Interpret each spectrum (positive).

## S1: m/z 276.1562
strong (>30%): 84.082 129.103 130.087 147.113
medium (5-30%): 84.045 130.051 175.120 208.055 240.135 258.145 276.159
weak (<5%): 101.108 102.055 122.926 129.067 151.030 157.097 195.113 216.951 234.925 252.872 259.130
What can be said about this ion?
Ion C11H22N3O5+, likely [M+H]+ of C11H21N3O5; structure open. Retention 0.6 min.
Peak assignments: 84.045 = C4H6NO+; 84.082 = C5H10N+; 129.103 = C6H13N2O+; 130.051 = C5H8NO3+; 130.087 = C6H12NO2+; 147.113 = C6H15N2O2+; 240.135 = C11H18N3O3+ loss of 2 H2O; 259.130 = C11H19N2O5+ loss of NH3; 276.159 = precursor
Possible structures for C11H21N3O5 [M+H]+ (probability): 44% H-Glu-Lys-OH, NCCCCC(NC(=O)C(N)CCC(=O)O)C(=O)O; 20% gamma-Glutamyllysine, NCCCCC(NC(=O)CCC(N)C(=O)O)C(=O)O; 11% lysylglutamic acid, NCCCCC(N)C(=O)NC(CCC(=O)O)C(=O)O; 25% none of these

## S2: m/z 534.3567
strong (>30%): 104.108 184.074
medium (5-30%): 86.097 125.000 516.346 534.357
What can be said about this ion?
LPC 19:2, C27H52NO7P, [M+H]+; lysophosphatidylcholine by its class-specific fragments. Retention 5.8 min.
Peak assignments: 86.097 = C5H12N+; 104.108 = C5H14NO+; 125.000 = C2H6O4P+; 184.074 = C5H15NO4P+; 516.346 = C27H51NO6P+ loss of H2O; 534.357 = precursor

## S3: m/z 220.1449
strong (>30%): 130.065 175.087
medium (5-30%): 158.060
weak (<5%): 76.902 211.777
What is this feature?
The ion is C12H18N3O+. Retention 3.3 min.
Peak assignments: 130.065 = C9H8N+ loss of C3H10N2O; 175.087 = C10H11N2O+ loss of C2H7N

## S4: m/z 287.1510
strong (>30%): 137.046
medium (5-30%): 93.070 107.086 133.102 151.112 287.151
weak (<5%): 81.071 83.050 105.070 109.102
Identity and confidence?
C15H19N4O2+ fits the precursor and fragments; [M+H]+ of C15H18N4O2. Structure not assigned. Retention 3.8 min.
Peak assignments: 81.071 = C6H9+; 93.070 = C7H9+; 107.086 = C8H11+; 133.102 = C10H13+; 137.046 = C5H5N4O+; 151.112 = C10H15O+; 287.151 = precursor

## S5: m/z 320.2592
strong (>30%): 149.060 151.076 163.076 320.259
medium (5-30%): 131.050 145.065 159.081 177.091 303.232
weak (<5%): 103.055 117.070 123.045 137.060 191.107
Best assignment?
The ion is C20H34NO2+. Retention 4.3 min.
Peak assignments: 103.055 = C8H7+; 131.050 = C9H7O+; 137.060 = C8H9O2+; 145.065 = C10H9O+; 149.060 = C9H9O2+; 151.076 = C9H11O2+; 159.081 = C11H11O+; 163.076 = C10H11O2+; 177.091 = C11H13O2+; 320.259 = precursor

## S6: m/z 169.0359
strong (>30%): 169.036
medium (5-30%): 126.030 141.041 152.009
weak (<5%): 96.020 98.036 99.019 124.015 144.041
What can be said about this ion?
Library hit: Uric acid; C5H4N4O3; [M+H]+; O=c1[nH]c(=O)c2[nH]c(=O)[nH]c2[nH]1. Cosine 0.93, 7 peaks. Retention 0.8 min.
Peak assignments: 96.020 = C3H2N3O+ loss of C2H3NO2; 98.036 = C3H4N3O+ loss of C2HNO2; 99.019 = C3H3N2O2+ loss of C2H2N2O; 126.030 = C4H4N3O2+ loss of HNCO; 141.041 = C4H5N4O2+ loss of CO; 169.036 = precursor

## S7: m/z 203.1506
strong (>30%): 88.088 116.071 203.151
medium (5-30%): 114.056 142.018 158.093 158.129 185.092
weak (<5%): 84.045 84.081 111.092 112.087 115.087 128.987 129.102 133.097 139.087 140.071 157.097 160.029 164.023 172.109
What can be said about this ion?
Ion C8H19N4O2+, likely [M+H]+ of C8H18N4O2; structure open. Retention 0.6 min.
Peak assignments: 84.081 = C5H10N+; 88.088 = C3H10N3+; 111.092 = C6H11N2+ loss of C2H8N2O2; 114.056 = C5H8NO2+ loss of C3H11N3; 115.087 = C5H11N2O+ loss of C3H8N2O; 116.071 = C5H10NO2+ loss of C3H9N3; 157.097 = C7H13N2O2+ loss of CH6N2; 158.093 = C6H12N3O2+ loss of C2H7N; 158.129 = C7H16N3O+ loss of CH3NO; 172.109 = C7H14N3O2+ loss of CH5N; 203.151 = precursor
Possible structures for C8H18N4O2 [M+H]+ (probability): 39% Symmetric dimethylarginine, CN=C(NC)NCCCC(N)C(=O)O; 61% none of these

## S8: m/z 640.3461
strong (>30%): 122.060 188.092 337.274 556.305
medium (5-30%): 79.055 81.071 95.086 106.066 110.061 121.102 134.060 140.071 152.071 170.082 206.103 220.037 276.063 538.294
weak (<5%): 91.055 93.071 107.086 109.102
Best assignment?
Ion C29H55NO12P+, likely [M+H]+ of C29H54NO12P; structure open. Retention 5.3 min.
Peak assignments: 79.055 = C6H7+; 81.071 = C6H9+; 91.055 = C7H7+; 93.071 = C7H9+; 95.086 = C7H11+; 106.066 = C7H8N+; 107.086 = C8H11+; 109.102 = C8H13+; 110.061 = C6H8NO+; 121.102 = C9H13+; 122.060 = C7H8NO+; 134.060 = C8H8NO+; 140.071 = C7H10NO2+; 152.071 = C8H10NO2+; 170.082 = C8H12NO3+; 188.092 = C8H14NO4+; 206.103 = C8H16NO5+; 220.037 = C7H11NO5P+; 337.274 = C21H37O3+; 538.294 = C28H45NO7P+; 556.305 = C28H47NO8P+ loss of CH8O4
Possible structures for C29H54NO12P [M+H]+ (probability): 39% CCCCCC=CCC=CCCCCCCCC(=O)OCC(O)COP(=O)(O)OCCNCC1(O)OCC(O)C(O)C1O; 27% CCCCCC=CCC=CCCCCCCCC(=O)OC(CO)COP(=O)(O)OCCNCC1(O)OCC(O)C(O)C1O; 6% Hexosyl LPE 18:2, CCCCCC=CCC=CCCCCCCCC(=O)OC(CO)COP(=O)(O)OCCNC1OC(CO)C(O)C(O)C1O; 28% none of these

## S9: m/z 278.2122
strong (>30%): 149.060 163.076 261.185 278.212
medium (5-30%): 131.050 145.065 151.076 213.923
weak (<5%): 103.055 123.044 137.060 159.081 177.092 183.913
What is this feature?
The ion is C17H28NO2+. Retention 3.7 min.
Peak assignments: 131.050 = C9H7O+; 145.065 = C10H9O+; 149.060 = C9H9O2+; 151.076 = C9H11O2+; 163.076 = C10H11O2+; 177.092 = C11H13O2+; 261.185 = C17H25O2+ loss of NH3; 278.212 = precursor

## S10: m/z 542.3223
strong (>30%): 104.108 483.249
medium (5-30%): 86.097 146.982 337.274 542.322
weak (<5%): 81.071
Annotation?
The ion is C26H50NNaO7P+. Retention 5.5 min.
Peak assignments: 86.097 = C5H12N+; 104.108 = C5H14NO+; 146.982 = C2H5NaO4P+; 337.274 = C19H38NaO3+; 483.249 = C23H41NaO7P+ loss of C3H9N; 542.322 = precursor

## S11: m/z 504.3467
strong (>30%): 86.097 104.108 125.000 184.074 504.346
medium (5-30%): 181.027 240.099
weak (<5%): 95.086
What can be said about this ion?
Ion C26H51NO6P+, likely [M+H]+ of C26H50NO6P; structure open. Retention 5.7 min.
Peak assignments: 86.097 = C5H12N+; 104.108 = C5H14NO+; 125.000 = C2H6O4P+; 181.027 = C5H10O5P+; 184.074 = C5H15NO4P+; 504.346 = precursor

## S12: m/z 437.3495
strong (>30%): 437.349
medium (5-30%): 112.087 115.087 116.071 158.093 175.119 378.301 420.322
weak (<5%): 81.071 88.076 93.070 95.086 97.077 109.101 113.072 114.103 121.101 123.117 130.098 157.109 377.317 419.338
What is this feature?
Ion C24H45N4O3+, likely [M+H]+ of C24H44N4O3; structure open. Retention 4.8 min.
Peak assignments: 81.071 = C6H9+; 95.086 = C7H11+; 112.087 = C5H10N3+; 113.072 = C5H9N2O+; 114.103 = C5H12N3+; 115.087 = C5H11N2O+; 116.071 = C5H10NO2+; 130.098 = C5H12N3O+; 158.093 = C6H12N3O2+; 175.119 = C6H15N4O2+; 437.349 = precursor

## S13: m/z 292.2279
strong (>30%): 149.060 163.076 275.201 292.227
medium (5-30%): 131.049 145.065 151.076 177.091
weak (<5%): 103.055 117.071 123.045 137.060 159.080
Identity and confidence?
The ion is C18H30NO2+. Retention 3.9 min.
Peak assignments: 123.045 = C7H7O2+; 131.049 = C9H7O+; 137.060 = C8H9O2+; 145.065 = C10H9O+; 149.060 = C9H9O2+; 151.076 = C9H11O2+; 163.076 = C10H11O2+; 177.091 = C11H13O2+; 275.201 = C18H27O2+ loss of NH3; 292.227 = precursor

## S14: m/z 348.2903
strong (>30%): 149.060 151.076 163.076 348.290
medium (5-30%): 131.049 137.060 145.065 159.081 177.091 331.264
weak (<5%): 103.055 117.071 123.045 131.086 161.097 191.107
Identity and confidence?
The ion is C22H38NO2+. Retention 4.6 min.
Peak assignments: 123.045 = C7H7O2+; 131.049 = C9H7O+; 131.086 = C10H11+; 137.060 = C8H9O2+; 145.065 = C10H9O+; 149.060 = C9H9O2+; 151.076 = C9H11O2+; 159.081 = C11H11O+; 163.076 = C10H11O2+; 177.091 = C11H13O2+; 331.264 = C22H35O2+ loss of NH3; 348.290 = precursor

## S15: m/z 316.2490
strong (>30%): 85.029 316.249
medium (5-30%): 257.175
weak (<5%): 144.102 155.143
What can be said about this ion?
[M+H]+ of CAR 10:0, C17H33NO4 (rule-based lipid annotation). Retention 4.1 min.
Peak assignments: 85.029 = C4H5O2+; 155.143 = C10H19O+; 257.175 = C14H25O4+ loss of C3H9N; 316.249 = precursor

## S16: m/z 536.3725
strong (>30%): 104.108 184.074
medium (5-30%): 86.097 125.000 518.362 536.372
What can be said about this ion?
Fragments are those of a lysophosphatidylcholine. Mass fits LPC 19:1, C27H54NO7P, as [M+H]+. Retention 6.4 min.
Peak assignments: 86.097 = C5H12N+; 104.108 = C5H14NO+; 125.000 = C2H6O4P+; 184.074 = C5H15NO4P+; 518.362 = C27H53NO6P+ loss of H2O; 536.372 = precursor

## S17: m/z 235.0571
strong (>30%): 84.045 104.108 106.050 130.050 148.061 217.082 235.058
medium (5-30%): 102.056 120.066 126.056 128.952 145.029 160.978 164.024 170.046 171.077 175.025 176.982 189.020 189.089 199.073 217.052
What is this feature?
The ion is C6H13KN4NaO2+. This ion alone may not settle the call. Retention 0.6 min.
Peak assignments: 84.045 = C4H6NO+; 102.056 = C4H8NO2+; 164.024 = C5H7KN3O+ loss of CH6NNaO; 175.025 = C5H9KN2NaO+ loss of CH4N2O; 235.058 = precursor

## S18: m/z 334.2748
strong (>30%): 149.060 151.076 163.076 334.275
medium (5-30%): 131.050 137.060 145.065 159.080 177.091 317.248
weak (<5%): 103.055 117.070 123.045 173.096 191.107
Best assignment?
The ion is C21H36NO2+. Likely class: Carboxylic acids and derivatives. Retention 4.5 min.
Peak assignments: 131.050 = C9H7O+; 137.060 = C8H9O2+; 145.065 = C10H9O+; 149.060 = C9H9O2+; 151.076 = C9H11O2+; 159.080 = C11H11O+; 163.076 = C10H11O2+; 177.091 = C11H13O2+; 317.248 = C21H33O2+ loss of NH3; 334.275 = precursor

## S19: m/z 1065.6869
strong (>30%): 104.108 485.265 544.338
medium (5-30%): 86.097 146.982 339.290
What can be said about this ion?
The ion is C52H104N2NaO14P2+. Likely class: Glycerophospholipids. Retention 6.0 min.
Peak assignments: 86.097 = C5H12N+; 104.108 = C5H14NO+; 146.982 = C2H5NaO4P+; 339.290 = C19H40NaO3+

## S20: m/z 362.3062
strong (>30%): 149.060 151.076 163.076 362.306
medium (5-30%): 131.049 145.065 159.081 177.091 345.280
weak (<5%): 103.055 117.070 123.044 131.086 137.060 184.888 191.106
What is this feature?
The ion is C23H40NO2+. Likely class: Carboxylic acids and derivatives. Retention 4.8 min.
Peak assignments: 103.055 = C8H7+; 131.049 = C9H7O+; 137.060 = C8H9O2+; 145.065 = C10H9O+; 149.060 = C9H9O2+; 151.076 = C9H11O2+; 159.081 = C11H11O+; 163.076 = C10H11O2+; 177.091 = C11H13O2+; 345.280 = C23H37O2+ loss of NH3; 362.306 = precursor

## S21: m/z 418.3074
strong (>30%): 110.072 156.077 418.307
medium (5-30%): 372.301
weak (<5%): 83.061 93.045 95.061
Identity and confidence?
Ion C24H40N3O3+, likely [M+H]+ of C24H39N3O3; structure open. Retention 4.8 min.
Peak assignments: 110.072 = C5H8N3+; 156.077 = C6H10N3O2+; 372.301 = C23H38N3O+ loss of CH2O2; 418.307 = precursor

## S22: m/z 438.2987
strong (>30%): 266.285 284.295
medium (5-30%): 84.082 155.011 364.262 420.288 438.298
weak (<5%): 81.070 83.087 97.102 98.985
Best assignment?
LPE O-16:1, C21H44NO6P, [M+H]+ (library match). Double-bond position and branching are not determined. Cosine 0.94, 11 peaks. Retention 5.9 min.
Peak assignments: 81.070 = C6H9+; 83.087 = C6H11+; 84.082 = C5H10N+; 97.102 = C7H13+; 98.985 = H4O4P+; 155.011 = C3H8O5P+; 266.285 = C18H36N+; 364.262 = C18H39NO4P+ loss of C3H6O2; 420.288 = C21H43NO5P+ loss of H2O; 438.298 = precursor

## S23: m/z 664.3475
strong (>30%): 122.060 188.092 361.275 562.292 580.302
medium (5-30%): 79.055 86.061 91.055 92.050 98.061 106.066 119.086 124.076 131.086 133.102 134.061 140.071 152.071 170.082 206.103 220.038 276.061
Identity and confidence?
Ion C31H55NO12P+, likely [M+H]+ of C31H54NO12P; structure open. Retention 5.3 min.
Peak assignments: 79.055 = C6H7+; 86.061 = C4H8NO+; 91.055 = C7H7+; 92.050 = C6H6N+; 98.061 = C5H8NO+; 106.066 = C7H8N+; 119.086 = C9H11+; 122.060 = C7H8NO+; 124.076 = C7H10NO+; 131.086 = C10H11+; 133.102 = C10H13+; 134.061 = C8H8NO+; 140.071 = C7H10NO2+; 152.071 = C8H10NO2+; 170.082 = C8H12NO3+; 188.092 = C8H14NO4+; 206.103 = C8H16NO5+; 220.038 = C7H11NO5P+; 361.275 = C23H37O3+; 562.292 = C27H47O10P+•; 580.302 = C27H49O11P+•
Possible structures for C31H54NO12P [M+H]+ (probability): 14% CCCCCC=CCC=CCC=CCC=CCCCC(=O)OC(CO)COP(=O)(O)OCCNCC1(O)OCC(O)C(O)C1O (in silico); 8% CCCCCC=CCC=CCC=CCC=CCCCC(=O)OCC(O)COP(=O)(O)OCCNCC1(O)OCC(O)C(O)C1O (in silico); 78% none of these

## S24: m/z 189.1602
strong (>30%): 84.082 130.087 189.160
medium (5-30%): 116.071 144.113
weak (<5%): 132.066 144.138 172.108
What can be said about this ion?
The ion is C9H21N2O2+. Likely class: Carboxylic acids and derivatives. Retention 0.6 min.
Peak assignments: 84.082 = C5H10N+; 116.071 = C5H10NO2+ loss of C4H11N; 130.087 = C6H12NO2+ loss of C3H9N; 189.160 = precursor

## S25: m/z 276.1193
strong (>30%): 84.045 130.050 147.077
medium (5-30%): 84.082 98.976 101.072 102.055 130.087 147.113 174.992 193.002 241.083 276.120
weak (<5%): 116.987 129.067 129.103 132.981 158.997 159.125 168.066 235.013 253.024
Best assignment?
The ion is C10H18N3O6+. Likely class: Carboxylic acids and derivatives. Retention 0.6 min.
Peak assignments: 84.045 = C4H6NO+; 84.082 = C5H10N+; 101.072 = C4H9N2O+; 102.055 = C4H8NO2+; 129.067 = C5H9N2O2+; 130.050 = C5H8NO3+; 130.087 = C6H12NO2+; 147.077 = C5H11N2O3+; 147.113 = C6H15N2O2+; 241.083 = C10H13N2O5+ loss of H2O + NH3; 276.120 = precursor

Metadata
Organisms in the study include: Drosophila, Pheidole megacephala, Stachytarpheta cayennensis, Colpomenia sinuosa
Mass spectrometer: Q Exactive
This injection: method: C18 reverse phase, positive mode, Q Exactive; latitude and longitude as deposited: 21.63 N, 158.05 W; material: insect; extract: methanol-water (4:1)
Dataset: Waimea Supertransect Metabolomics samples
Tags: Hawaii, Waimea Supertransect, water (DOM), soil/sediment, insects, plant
